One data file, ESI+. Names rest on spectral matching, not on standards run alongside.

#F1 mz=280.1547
Large (above 50% of base peak): 262.1442 [C15H20NO3+ loss of H2O], 280.1547 [C15H22NO4+ precursor]
Medium (10-50%): 234.1127 [C13H16NO3+ loss of C2H6O], 263.1476, 164.1073 [C10H14NO+]
Small (below 10%): 235.1165, 82.9451
ID: Ion formula C15H22NO4+; adduct and structure open. (p = 1.00). It comes off at 3.0 min.

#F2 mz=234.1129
Large (above 50% of base peak): 234.1128 [C13H16NO3+ precursor]
Medium (10-50%): 204.1024 [C12H14NO2+ loss of CH2O], 176.1074 [C11H14NO+ loss of C2H2O2]
Small (below 10%): 206.1180 [C12H16NO2+ loss of CO], 205.1058, 174.0917 [C11H12NO+ loss of C2H4O2]
ID: Ion formula C13H16NO3+; adduct and structure open. (p = 1.00). It comes off at 2.9 min.

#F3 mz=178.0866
Large (above 50% of base peak): 178.0866 [C10H12NO2+ precursor]
Medium (10-50%): 119.0495 [C8H7O+ loss of C2H5NO], 58.0656 [C3H8N+]
Small (below 10%): 91.0543 [C7H7+ loss of C3H5NO2], 88.0216, 91.8912, 155.9751, 120.0524, 117.0700 [C9H9+ loss of CH3NO2], 121.0649 [C8H9O+ loss of C2H3NO], 115.9794, 131.9745, 134.0967 [C9H12N+ loss of CO2], 112.8583, 60.0450 [C2H6NO+], 149.0596 [C9H9O2+ loss of CH3N], 98.9417, 50.9221, 59.0497 [C3H7O+]
ID: Ion formula C10H12NO2+; adduct and structure open. (p = 0.98). It comes off at 2.9 min.
Structure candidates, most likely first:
  0.25 N-Acetyldopamine, CC(=O)NCCc1ccc(O)c(O)c1 as [M+H-H2O]+
  0.03 3-(4-hydroxyphenyl)-N-methylprop-2-enamide, CNC(=O)C=Cc1ccc(O)cc1 as [M+H]+
  0.72 other

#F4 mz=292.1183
Large (above 50% of base peak): 292.1182 [C15H18NO5+ precursor]
Medium (10-50%): 160.0605 [C6H10NO4+], 132.0659 [C5H10NO3+]
Small (below 10%): 123.0807 [C8H11O+], 176.1075 [C11H14NO+], 90.9767, 274.1075 [C15H16NO4+ loss of H2O], 232.0978 [C13H14NO3+ loss of C2H4O2], 169.0866 [C9H13O3+], 95.0492 [C6H7O+], 200.2435, 111.0808 [C7H11O+], 160.0549, 77.9929, 86.0480, 131.0709 [C6H11O3+], 66.0513, 56.9191, 65.0720
ID: Ion formula probably C15H18NO5+. (p = 0.55). It comes off at 3.4 min.

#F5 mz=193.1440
Large (above 50% of base peak): 59.0496 [C3H7O+]
Medium (10-50%): 135.0444, 58.0656
Small (below 10%): 57.0340 [C3H5O+], 130.0172, 128.0196, 117.0911 [C6H13O2+ loss of C3H8O2], 133.0652, 170.9732, 149.0602, 129.0201
ID: C9H21O4+; most likely C9H20O4 as [M+H]+. No structure assigned. Class: Organooxygen compounds. (p = 0.97). It comes off at 3.1 min.
Structure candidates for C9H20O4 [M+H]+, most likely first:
  0.34 2-[2-(2-hydroxypropoxy)propoxy]propan-1-ol, CC(O)COC(C)COC(C)CO
  0.28 3-[3-(3-hydroxypropoxy)propoxy]propan-1-ol, OCCCOCCCOCCCO
  0.05 1-[2-(2-hydroxypropoxy)propoxy]propan-2-ol, CC(O)COCC(C)OCC(C)O
  0.33 other

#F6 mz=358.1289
Large (above 50% of base peak): 211.0995 [C14H13NO+•]
Medium (10-50%): 314.1388 [C18H20NO4+ loss of CO2], 358.1288 [C19H20NO6+ precursor], 286.1075 [C16H16NO4+ loss of C3H4O2], 212.1028, 103.0391 [C4H7O3+], 315.1424, 285.0993 [C16H15NO4+•]
Small (below 10%): 89.0597 [C4H9O2+], 133.0863 [C6H13O3+], 210.0919 [C14H12NO+]
ID: Formula only (level 4): C19H19NO6, [M+H]+. It comes off at 3.1 min.

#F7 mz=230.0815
Large (above 50% of base peak): 212.0710 [C13H10NO2+ loss of H2O], 230.0813 [C13H12NO3+ precursor]
Medium (10-50%): 214.0867, 208.9555, 213.0739, 186.0558 [C11H8NO2+ loss of C2H4O]
Small (below 10%): 63.0141, 100.8706, 78.9784, 78.9228, 86.0966, 103.8608
ID: Ion formula C13H12NO3+; adduct and structure open. (p = 1.00). It comes off at 2.9 min.

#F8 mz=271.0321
Large (above 50% of base peak): 156.0117 [C6H6NO2S+ (*S(=O)(=O)c1ccc(N)cc1)]
Medium (10-50%): 108.0446 [C6H6NO+], 92.0496 [C6H6N+ (*c1ccc(N)cc1)], 271.0320 [C9H11N4O2S2+ precursor]
Small (below 10%): 157.0151, 116.0280 [C3H6N3S+]
ID: [M+H]+, C9H10N4O2S2, N(c1nnc(C)s1)S(=O)(=O)c1ccc(N)cc1, sulfamethizole [level 2]. Compound class: Benzenoids > Benzene and substituted derivatives. It comes off at 3.6 min.

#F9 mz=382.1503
Large (above 50% of base peak): 292.1182 [C15H18NO5+ loss of C3H6O3], 338.1601 [C17H24NO6+ loss of CO2], 222.1131 [C12H16NO3+]
Medium (10-50%): 382.1498 [C18H24NO8+ precursor], 176.1074 [C11H14NO+], 204.1025 [C12H14NO2+], 364.1403 [C18H22NO7+ loss of H2O], 339.1637, 320.1500 [C17H22NO5+ loss of CH2O3], 293.1217, 207.1217, 256.0972 [C15H14NO3+], 194.0817 [C10H12NO3+], 232.0977 [C13H14NO3+], 64.9779
Small (below 10%): 175.0996, 365.1449, 250.1078 [C13H16NO4+], 228.1026 [C14H14NO2+], 212.1077 [C14H14NO+], 90.9769, 353.0727
ID: Ion formula C18H24NO8+; adduct and structure open. (p = 0.92). It comes off at 3.8 min.

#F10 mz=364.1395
Large (above 50% of base peak): 318.0976 [C16H16NO6+ loss of C2H6O]
Medium (10-50%): 274.1075 [C15H16NO4+ loss of C3H6O3], 336.1081 [C16H18NO7+ loss of C2H4], 256.0970 [C15H14NO3+], 228.0657 [C13H10NO3+], 178.0867 [C10H12NO2+], 188.1076 [C12H14NO+], 246.0762 [C13H12NO4+], 364.1387 [C18H22NO7+ precursor], 319.1009, 228.1021 [C14H14NO2+]
Small (below 10%): 206.1182 [C12H16NO2+], 229.0689, 272.0919 [C15H14NO4+ loss of C3H8O3], 346.1292 [C18H20NO6+ loss of H2O], 212.1075 [C14H14NO+], 284.1286 [C17H18NO3+ loss of CH4O4], 275.1107, 180.1019 [C10H14NO2+], 300.0879 [C16H14NO5+ loss of C2H8O2], 90.9768, 189.1106
ID: C18H22NO7+; most likely C18H21NO7 as [M+H]+. No structure assigned. (p = 0.94). It comes off at 3.4 min.

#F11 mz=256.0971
Large (above 50% of base peak): 212.1074 [C14H14NO+ loss of CO2], 238.0865 [C15H12NO2+ loss of H2O], 256.0971 [C15H14NO3+ precursor]
Medium (10-50%): 226.0865 [C14H12NO2+ loss of CH2O], 213.1109, 232.9275, 239.0902, 140.0686, 84.9598
Small (below 10%): 176.9393, 94.0662 [C6H8N+], 127.8302, 188.0265, 71.0901, 76.9310, 65.9156, 51.0391
ID: C15H14NO3+; most likely C15H13NO3 as [M+H]+. No structure assigned. (p = 0.93). It comes off at 3.1 min.

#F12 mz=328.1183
Large (above 50% of base peak): 310.1076 [C18H16NO4+ loss of H2O], 238.0865 [C15H12NO2+ loss of C3H6O3], 282.0762 [C16H12NO4+ loss of C2H6O], 328.1183 [C18H18NO5+ precursor]
Medium (10-50%): 284.1285 [C17H18NO3+ loss of CO2], 311.1113, 239.0899, 283.0799
Small (below 10%): 285.1315, 210.0559 [C13H8NO2+], 210.0921 [C14H12NO+], 256.0968
ID: C18H18NO5+; most likely C18H17NO5 as [M+H]+. No structure assigned. (p = 0.98). It comes off at 3.2 min.

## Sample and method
Instrument: Q Exactive
Sample metadata: run type: pooled QC
Dataset: Nicotine Feeding Response Metabolomics
Repository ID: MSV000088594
